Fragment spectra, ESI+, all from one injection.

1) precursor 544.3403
60.081/6 C3H10N+
86.096/21 C5H12N+
104.107/77 C5H14NO+
105.110/4
125.000/8 C2H6O4P+
184.073/100 C5H15NO4P+
185.077/6
526.329/2
544.340/6 precursor
Annotation: Lipid: LPC 20:4 (C28H50NO7P, [M+H]+). It comes off at 5.1 min.

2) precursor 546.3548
60.081/4 C3H10N+
86.096/16 C5H12N+
104.107/51 C5H14NO+
105.110/3
125.000/6 C2H6O4P+
184.073/100 C5H15NO4P+
185.077/6
546.354/4 precursor
Annotation: lysophosphatidylcholine; LPC 20:3; C28H52NO7P; [M+H]+. The chain is known only by its carbons and double bonds. It comes off at 5.2 min.

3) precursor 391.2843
57.070/13 C4H9+
71.086/16 C5H11+
81.070/9 C6H9+
95.085/10 C7H11+
105.070/9 C8H9+
133.101/10 C10H13+
145.101/12 C11H13+
147.117/8 C11H15+
149.023/100 C8H5O3+
150.027/10
159.117/19 C12H15+
161.133/8 C12H17+
167.034/11 C8H7O4+
309.257/10 C23H33+ loss of CH6O4
337.252/11 C24H33O+ loss of 3 H2O
355.263/48 C24H35O2+ loss of 2 H2O
356.266/15
373.274/19 C24H37O3+ loss of H2O
Annotation: The ion is C24H39O4+. Likely class: Steroids and steroid derivatives. It comes off at 5.2 min.

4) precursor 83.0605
55.055/11
56.050/85 C3H6N+ loss of HCN
61.029/2
72.938/2
74.097/3
83.060/100 precursor
Annotation: C4H7N2+; most likely C4H6N2 as [M+H]+. No structure assigned. It comes off at 5.2 min.
Structure candidates for C4H6N2 [M+H]+, most likely first: Fomepizole, Cc1cn[nH]c1: 0.38 | 4-methylimidazole, Cc1cnc[nH]1: 0.07 | something else: 0.55

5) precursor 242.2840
57.070/39 C4H9+
58.074/2
69.070/1
71.086/32 C5H11+
72.089/2
81.070/1
83.086/1
85.101/21 C6H13+
86.105/2
95.086/3
109.101/2
165.163/1
183.175/1
242.284/100 precursor
Annotation: The ion is C16H36N+. Likely class: Organonitrogen compounds. It comes off at 5.3 min.

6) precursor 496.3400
60.081/4 C3H10N+
86.096/17 C5H12N+
104.107/80 C5H14NO+
105.110/5
125.000/6 C2H6O4P+
184.073/100 C5H15NO4P+
185.077/6
478.329/4
496.340/9 precursor
Annotation: [M+H]+ of LPC 16:0, C24H50NO7P (rule-based lipid annotation). The spectrum gives chain length, not branching or attachment site. It comes off at 5.3 min.

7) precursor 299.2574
55.055/39 C4H7+
69.070/98 C5H9+
81.070/71 C6H9+
83.086/92 C6H11+
95.086/79 C7H11+
97.101/100 C7H13+
107.086/37 C8H11+
109.101/74 C8H13+
111.117/41 C8H15+
121.101/50 C9H13+
123.117/46 C9H15+
133.101/67 C10H13+
135.117/40 C10H15+
145.101/38 C11H13+
147.117/47 C11H15+
173.133/38
253.195/51
255.210/66
Annotation: The ion is C18H35O3+. It comes off at 5.3 min.

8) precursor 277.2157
67.055/73 C5H7+
69.070/43 C5H9+
71.086/29 C5H11+
79.054/45 C6H7+
81.070/100 C6H9+
91.054/33 C7H7+
93.070/86 C7H9+
95.086/84 C7H11+
105.070/32 C8H9+
107.086/65 C8H11+
109.101/47 C8H13+
121.101/60 C9H13+
133.101/37 C10H13+
135.117/56 C10H15+
149.133/31 C11H17+
151.112/41 C10H15O+
179.143/33 C12H19O+ loss of C6H10O
277.215/96 precursor
Annotation: The ion is C18H29O2+. It comes off at 5.3 min.

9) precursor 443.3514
59.050/4
69.070/8 C5H9+
81.070/10 C6H9+
83.086/4 C6H11+
93.070/3
95.086/10 C7H11+
107.086/3
109.101/8 C8H13+
121.101/3
123.117/5 C9H15+
135.117/3
137.133/3
149.096/100 C10H13O+
150.100/9
165.091/56 C10H13O2+
166.094/5
191.107/3
205.123/4 C13H17O2+
Annotation: The ion is C29H47O3+. Likely class: Prenol lipids. It comes off at 5.3 min.

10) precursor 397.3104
81.070/64 C6H9+
93.070/37 C7H9+
95.085/77 C7H11+
107.085/52 C8H11+
109.101/57 C8H13+
119.086/38 C9H11+
121.101/54 C9H13+
133.101/39 C10H13+
135.117/67 C10H15+
147.117/58 C11H15+
149.133/47 C11H17+
161.132/74 C12H17+
175.148/47 C13H19+
189.164/44 C14H21+
201.164/40 C15H21+
215.179/53 C16H23+
350.342/43
397.310/100 precursor
Annotation: The ion is C27H41O2+. Likely class: Steroids and steroid derivatives. It comes off at 5.4 min.

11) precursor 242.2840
55.055/1
57.070/43 C4H9+
58.074/2
69.070/2 C5H9+
71.086/35 C5H11+
72.089/2
81.070/1
83.086/2 C6H11+
85.101/22 C6H13+
86.105/2
95.086/1
97.101/1
109.101/1
121.101/1
135.117/1
242.284/100 precursor
Annotation: The ion is C16H36N+. Likely class: Organonitrogen compounds. It comes off at 5.4 min.

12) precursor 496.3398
60.081/4 C3H10N+
86.096/17 C5H12N+
104.107/81 C5H14NO+
105.110/5
125.000/6 C2H6O4P+
184.073/100 C5H15NO4P+
185.077/6
478.329/4
496.340/10 precursor
Annotation: LPC 16:0, C24H50NO7P, [M+H]+; lysophosphatidylcholine by its class-specific fragments. It comes off at 5.5 min.

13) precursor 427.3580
69.070/2
81.070/4 C6H9+
85.028/11 C4H5O2+
95.085/4 C7H11+
109.101/3
123.117/2
149.096/100 C10H13O+
150.099/8
165.091/43 C10H13O2+
166.094/3
205.122/4
411.288/2
Annotation: The ion is C29H47O2+. Likely class: Prenol lipids. It comes off at 5.5 min.
Structure candidates for C29H46O2 [M+H]+, most likely first: CC(C)=CCCC(C)=CCCC(C)CCCC1(C)CCc2c(C)c(O)c(C)c(C)c2O1: 0.40 | CC(C)=CCCC(C)=CCCC(C)=CCCC(C)CCc1c(C)c(O)c(C)c(C)c1O: 0.14 | something else: 0.46

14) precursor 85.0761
56.050/9 C3H6N+ loss of CH3N
57.046/4 C2H5N2+ loss of C2H4
57.053/7
57.058/2
57.071/1
58.030/1
58.066/22 C3H8N+ loss of HCN
59.061/1 C2H7N2+ loss of C2H2
68.050/19 C4H6N+ loss of NH3
69.034/2
69.058/4
69.070/7
70.065/4
71.061/1
74.097/1
85.076/100 precursor
Annotation: C4H9N2+; most likely C4H8N2 as [M+H]+. No structure assigned. It comes off at 5.5 min.

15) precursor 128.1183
58.066/3
59.061/16 C2H7N2+ loss of C4H7N
60.045/5
70.065/54 C4H8N+ loss of C2H6N2
71.069/3
72.081/6 C4H10N+ loss of C2H4N2
83.060/5 C4H7N2+ loss of C2H7N
84.081/6 C5H10N+ loss of CH4N2
85.040/10
85.076/36 C4H9N2+ loss of C2H5N
86.006/15
86.060/3
87.055/4
87.092/4
111.092/100 C6H11N2+ loss of NH3
111.968/5
112.095/8
128.118/14 precursor
Annotation: The ion is C6H14N3+. It comes off at 5.6 min.
Structure candidates for C6H13N3 [M+H]+, most likely first: 2-(2-methyl-4,5-dihydroimidazol-1-yl)ethanamine, CC1=NCCN1CCN: 0.10 | something else: 0.90

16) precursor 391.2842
57.070/16 C4H9+
71.086/17 C5H11+
81.070/13 C6H9+
86.096/11
95.086/11 C7H11+
121.101/9 C9H13+
145.101/11 C11H13+
149.023/100 C8H5O3+
150.027/11
155.010/22
159.117/19 C12H15+
161.132/9 C12H17+
167.034/12 C8H7O4+
309.257/12 C23H33+ loss of CH6O4
337.252/12 C24H33O+ loss of 3 H2O
355.263/49 C24H35O2+ loss of 2 H2O
356.266/18
373.274/19 C24H37O3+ loss of H2O
Annotation: Level 4: C24H39O4+. It comes off at 5.6 min.

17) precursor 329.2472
67.054/20 C5H7+
81.070/37 C6H9+
93.070/27 C7H9+
95.085/31 C7H11+
107.086/23 C8H11+
109.101/26 C8H13+
119.086/24 C9H11+
121.101/30 C9H13+
131.086/23 C10H11+
133.101/30 C10H13+
135.117/26 C10H15+
145.101/20 C11H13+
147.117/22 C11H15+
159.117/18 C12H15+
161.132/22 C12H17+
173.132/19 C13H17+
175.148/17 C13H19+
329.247/100 precursor
Annotation: The ion is C22H33O2+. Likely class: Fatty Acyls. It comes off at 5.7 min.

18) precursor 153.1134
68.050/8 C4H6N+ loss of C3H7N3
70.065/30 C4H8N+ loss of C3H5N3
71.061/10 C3H7N2+ loss of C4H6N2
72.081/14 C4H10N+ loss of C3H3N3
83.060/8 C4H7N2+ loss of C3H6N2
85.076/17 C4H9N2+ loss of C3H4N2
95.060/21 C5H7N2+ loss of C2H6N2
97.076/10 C5H9N2+ loss of C2H4N2
109.076/13 C6H9N2+ loss of CH4N2
110.071/35 C5H8N3+ loss of C2H5N
111.079/43
111.092/49 C6H11N2+ loss of CH2N2
112.087/100 C5H10N3+ loss of C2H3N
113.964/15
114.103/14 C5H12N3+ loss of C2HN
131.974/10
136.087/25 C7H10N3+ loss of NH3
153.113/67 precursor
Annotation: The ion is C7H13N4+. It comes off at 5.7 min.

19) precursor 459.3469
69.070/11 C5H9+
81.070/13 C6H9+
83.086/8 C6H11+
95.085/12 C7H11+
97.101/6 C7H13+
109.101/9 C8H13+
119.086/4 C9H11+
123.117/6 C9H15+
149.096/11 C10H13O+
163.112/7 C11H15O+
165.091/100 C10H13O2+
166.094/8
177.091/10 C11H13O2+
179.070/12 C10H11O3+
191.107/8 C12H15O2+
203.107/9 C13H15O2+
205.122/14 C13H17O2+
441.336/5 C29H45O3+ loss of H2O
Annotation: The ion is C29H47O4+. Likely class: Prenol lipids. It comes off at 5.7 min.

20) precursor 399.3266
69.070/17 C5H9+
81.070/31 C6H9+
85.028/18 C4H5O2+
95.085/26 C7H11+
97.065/17 C6H9O+
107.086/18 C8H11+
109.065/12 C7H9O+
109.101/26 C8H13+
121.101/14 C9H13+
133.101/17 C10H13+
135.117/20 C10H15+
147.117/14 C11H15+
161.132/20 C12H17+
245.226/20 C18H29+
359.166/19
381.315/35 C27H41O+ loss of H2O
382.319/13
399.326/100 precursor
Annotation: The ion is C27H43O2+. It comes off at 5.7 min.
Structure candidates, most likely first: Calcitriol, C=C1C(=CC=C2CCCC3(C)C2CCC3C(C)CCCC(C)(C)O)CC(O)CC1O as [M+H-H2O]+: 0.20 | C=C1CC(O)C(=O)CC1=CC=C1CCCC2(C)C1CCC2C(C)CCCC(C)C as [M+H]+: 0.11 | C=C1CCC(O)CC1=CC=C1CCCC2(C)C1CC(=O)C2C(C)CCCC(C)C as [M+H]+: 0.09 | C=C1CCC(O)CC1=CC=C1CCCC2(C)C1C(=O)CC2C(C)CCCC(C)C as [M+H]+: 0.08 | C=C1CCC(=O)CC1=CC=C1CCCC2(C)C1CCC2C(C)(O)CCCC(C)C as [M+H]+ (in silico): 0.03 | something else: 0.49

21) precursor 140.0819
56.050/7 C3H6N+ loss of C3H4N2O
57.045/5 C2H5N2+ loss of C4H5NO
58.029/11 C2H4NO+ loss of C4H6N2
58.066/5 C3H8N+ loss of C3H2N2O
71.061/6 C3H7N2+ loss of C3H3NO
72.937/5
95.060/8 C5H7N2+ loss of CH3NO
97.076/10 C5H9N2+ loss of HNCO
98.071/100 C4H8N3+ loss of C2H2O
99.055/17 C4H7N2O+ loss of C2H3N
99.092/7
100.050/5 C3H6N3O+ loss of C3H4
113.964/13
116.972/14
122.071/54 C6H8N3+ loss of H2O
123.092/6
131.974/6
140.082/46 precursor
Annotation: The ion is C6H10N3O+. It comes off at 5.8 min.

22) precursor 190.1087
67.029/29 C3H3N2+
80.050/23 C5H6N+
81.045/10 C4H5N2+
107.060/20 C6H7N2+ loss of C3H5N3
108.056/21 C5H6N3+ loss of C4H6N2
109.076/17 C6H9N2+ loss of C3H3N3
110.071/17 C5H8N3+ loss of C4H4N2
122.071/15 C6H8N3+ loss of C3H4N2
124.087/20 C6H10N3+ loss of C3H2N2
148.087/30 C8H10N3+ loss of CH2N2
149.082/100 C7H9N4+ loss of C2H3N
150.089/11 C7H10N4+•
150.103/13 C8H12N3+ loss of CN2
151.098/10 C7H11N4+ loss of C2HN
163.098/9 C8H11N4+ loss of HCN
167.007/12
173.082/12 C9H9N4+ loss of NH3
190.109/27 precursor
Annotation: The ion is C9H12N5+. It comes off at 5.8 min.

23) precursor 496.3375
60.081/4 C3H10N+
86.096/16 C5H12N+
87.044/5 C4H7O2+
104.107/70 C5H14NO+
105.110/4
125.000/6 C2H6O4P+
184.074/100 C5H15NO4P+
185.077/6
478.330/4 C24H49NO6P+ loss of H2O
496.340/12 precursor
Annotation: Level 3: LPC 16:0 | C24H50NO7P | [M+H]+. It comes off at 5.8 min.

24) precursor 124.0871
54.034/4 C3H4N+ loss of C3H6N2
56.050/7 C3H6N+ loss of C3H4N2
68.050/4 C4H6N+ loss of C2H4N2
70.065/2
80.050/3 C5H6N+ loss of CH4N2
81.045/26 C4H5N2+ loss of C2H5N
82.053/63
83.056/6
83.060/36 C4H7N2+ loss of C2H3N
84.056/2
85.076/2
95.060/3 C5H7N2+ loss of CH3N
96.068/3
97.076/6 C5H9N2+ loss of HCN
107.060/6 C6H7N2+ loss of NH3
108.081/2
109.076/3
124.087/100 precursor
Annotation: The ion is C6H10N3+. It comes off at 5.8 min.

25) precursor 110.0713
56.050/3 C3H6N+ loss of C2H2N2
67.029/2 C3H3N2+ loss of C2H5N
68.050/18 C4H6N+ loss of CH2N2
69.045/31 C3H5N2+ loss of C2H3N
70.065/32 C4H8N+ loss of CN2
71.037/2
71.061/2 C3H7N2+ loss of C2HN
81.045/3 C4H5N2+ loss of CH3N
82.065/2
83.060/8 C4H7N2+ loss of HCN
84.081/2
87.004/23
88.004/10
93.045/4 C5H5N2+ loss of NH3
94.065/4
96.009/3
97.010/7
110.071/100 precursor
Annotation: The ion is C5H8N3+. It comes off at 5.9 min.

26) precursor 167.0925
59.061/3
83.060/3
85.076/2
97.076/2
109.076/6 C6H9N2+ loss of CH2N2O
111.092/4 C6H11N2+ loss of CN2O
122.071/2
124.087/12 C6H10N3+ loss of HNCO
125.082/100 C5H9N4+ loss of C2H2O
126.086/6
126.102/3
150.103/5
167.093/11 precursor
Annotation: C7H11N4O+; most likely C7H10N4O as [M+H]+. No structure assigned. Likely class: Organonitrogen compounds. It comes off at 5.9 min.
Structure candidates for C7H10N4O [M+H]+, most likely first: CC(=O)Nc1nc(C)nc(C)n1 (in silico): 0.06 | CC(=O)Nc1nnc(C)c(C)n1 (in silico): 0.05 | N-[6-(methylamino)pyrimidin-4-yl]acetamide, CNc1cc(NC(C)=O)ncn1: 0.04 | something else: 0.85

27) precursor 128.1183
58.066/3
59.061/15 C2H7N2+ loss of C4H7N
60.045/7
70.065/48 C4H8N+ loss of C2H6N2
71.069/2
72.081/4
83.061/5 C4H7N2+ loss of C2H7N
84.081/6 C5H10N+ loss of CH4N2
85.040/3
85.076/28 C4H9N2+ loss of C2H5N
86.060/3
87.092/3
111.092/100 C6H11N2+ loss of NH3
112.095/8
128.118/14 precursor
Annotation: The ion is C6H14N3+. It comes off at 5.9 min.
Structure candidates for C6H13N3 [M+H]+, most likely first: 2-(2-methyl-4,5-dihydroimidazol-1-yl)ethanamine, CC1=NCCN1CCN: 0.10 | something else: 0.90

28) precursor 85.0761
56.050/7 C3H6N+ loss of CH3N
57.046/4 C2H5N2+ loss of C2H4
57.053/7
58.066/22 C3H8N+ loss of HCN
68.050/23 C4H6N+ loss of NH3
69.054/1
69.058/2
69.071/1
70.065/3
71.061/1 C3H7N2+ loss of CH2
85.076/100 precursor
Annotation: The ion is C4H9N2+. It comes off at 6.0 min.

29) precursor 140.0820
56.050/7 C3H6N+ loss of C3H4N2O
57.045/6 C2H5N2+ loss of C4H5NO
58.029/13 C2H4NO+ loss of C4H6N2
71.061/6 C3H7N2+ loss of C3H3NO
72.937/6
81.045/6 C4H5N2+ loss of C2H5NO
95.060/8 C5H7N2+ loss of CH3NO
97.076/11 C5H9N2+ loss of HNCO
98.071/100 C4H8N3+ loss of C2H2O
99.055/17 C4H7N2O+ loss of C2H3N
99.092/7
100.051/6 C3H6N3O+ loss of C3H4
113.964/15
116.972/15
122.071/56 C6H8N3+ loss of H2O
123.092/7
131.974/7
140.082/46 precursor
Annotation: The ion is C6H10N3O+. It comes off at 6.0 min.

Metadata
Organism or sample type: Mus musculus
MS platform: Q-Exactive
Preparation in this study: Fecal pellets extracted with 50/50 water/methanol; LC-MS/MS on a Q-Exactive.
Medium: high-fat diet
Cage: 10
Extract: 50/50 water/methanol
Setting: In chamber
Treatment: intermittent hypoxia (IHH)
Latitude and longitude as deposited: 32.84 N, 117.26 W
Genotype: LDLR knockout
Dose: 4 weeks
Time: collection 9
Material: feces
Data set: Mouse Fecal Metabolites
